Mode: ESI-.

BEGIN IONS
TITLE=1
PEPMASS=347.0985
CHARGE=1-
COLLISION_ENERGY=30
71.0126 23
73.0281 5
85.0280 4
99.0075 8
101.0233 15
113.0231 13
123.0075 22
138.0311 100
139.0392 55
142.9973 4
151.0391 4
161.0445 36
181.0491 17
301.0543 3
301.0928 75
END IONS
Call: Composition C14H19O10-; not identified further. Likely class: Organooxygen compounds. Observed at 4.2 min.
Peaks:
  m/z 71.0126 C3H3O2-
  m/z 73.0281 C3H5O2-
  m/z 99.0075 C4H3O3-
  m/z 101.0233 C4H5O3-
  m/z 113.0231 C5H5O3-
  m/z 139.0392 C7H7O3-
  m/z 142.9973 C5H3O5-
  m/z 151.0391 C8H7O3-
  m/z 161.0445 C6H9O5-
  m/z 181.0491 C9H9O4-

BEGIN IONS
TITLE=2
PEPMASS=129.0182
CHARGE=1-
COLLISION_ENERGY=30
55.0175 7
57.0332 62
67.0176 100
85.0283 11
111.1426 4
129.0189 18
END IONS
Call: Composition C5H5O4-; not identified further. Observed at 4.2 min.
Peaks:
  m/z 55.0175 C3H3O- (C2H2O3 lost)
  m/z 57.0332 C3H5O- (C2O3 lost)
  m/z 67.0176 C4H3O- (CH2O3 lost)
  m/z 85.0283 C4H5O2- (CO2 lost)
  m/z 129.0189 C5H5O4- precursor

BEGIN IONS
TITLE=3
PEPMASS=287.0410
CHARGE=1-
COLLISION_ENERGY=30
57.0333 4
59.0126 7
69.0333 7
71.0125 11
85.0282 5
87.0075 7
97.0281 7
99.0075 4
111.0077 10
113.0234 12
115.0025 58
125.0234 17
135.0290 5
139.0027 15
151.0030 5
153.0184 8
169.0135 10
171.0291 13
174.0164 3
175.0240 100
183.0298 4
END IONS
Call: Likely formula C11H12O9 ([M-H]-, ion C11H11O9-). Observed at 4.2 min.
Peaks:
  m/z 57.0333 C3H5O-
  m/z 59.0126 C2H3O2-
  m/z 69.0333 C4H5O-
  m/z 71.0125 C3H3O2-
  m/z 85.0282 C4H5O2-
  m/z 87.0075 C3H3O3-
  m/z 97.0281 C5H5O2-
  m/z 99.0075 C4H3O3-
  m/z 111.0077 C5H3O3-
  m/z 113.0234 C5H5O3-
  m/z 115.0025 C4H3O4-
  m/z 125.0234 C6H5O3-
  m/z 135.0290 C4H7O5-
  m/z 153.0184 C7H5O4-
  m/z 169.0135 C7H5O5-
  m/z 171.0291 C7H7O5-
  m/z 175.0240 C6H7O6-

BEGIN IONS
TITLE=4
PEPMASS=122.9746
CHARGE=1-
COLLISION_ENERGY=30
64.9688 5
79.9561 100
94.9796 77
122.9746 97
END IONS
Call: Likely formula C2H4O4S ([M-H]-, ion C2H3O4S-). Observed at 4.2 min.
Structure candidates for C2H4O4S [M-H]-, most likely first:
  39% Sulfoacetaldehyde, O=CCS(=O)(=O)O
  4% oxirane-2-sulfonic acid, O=S(=O)(O)C1CO1
  57% none of these
Peaks:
  m/z 64.9688 HO2S- (C2H2O2 lost)
  m/z 94.9796 CH3O3S- (CO lost)
  m/z 122.9746 C2H3O4S- precursor

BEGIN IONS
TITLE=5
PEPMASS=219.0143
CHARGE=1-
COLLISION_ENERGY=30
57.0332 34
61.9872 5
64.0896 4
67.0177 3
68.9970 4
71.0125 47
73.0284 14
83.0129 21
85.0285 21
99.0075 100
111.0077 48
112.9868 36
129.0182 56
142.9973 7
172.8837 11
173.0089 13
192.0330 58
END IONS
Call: Composition C7H7O8-; not identified further. Likely class: Lactones. Observed at 4.2 min.
Peaks:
  m/z 57.0332 C3H5O-
  m/z 68.9970 C3HO2-
  m/z 71.0125 C3H3O2-
  m/z 73.0284 C3H5O2-
  m/z 83.0129 C4H3O2-
  m/z 85.0285 C4H5O2-
  m/z 99.0075 C4H3O3-
  m/z 111.0077 C5H3O3-
  m/z 112.9868 C4HO4-
  m/z 129.0182 C5H5O4- (C2H2O4 lost)
  m/z 142.9973 C5H3O5- (C2H4O3 lost)
  m/z 173.0089 C6H5O6- (CH2O2 lost)

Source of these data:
Organism: Arabidopsis thaliana
MS platform: Thermo Q Exactive HF hybrid Orbitrap
Preparation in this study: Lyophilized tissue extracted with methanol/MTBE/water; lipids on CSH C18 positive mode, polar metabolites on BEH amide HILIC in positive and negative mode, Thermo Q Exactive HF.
Method: HILIC amide, negative mode
Material: plant tissue
Study: Arabidopsis Nit1 knockout metabolomics
Repository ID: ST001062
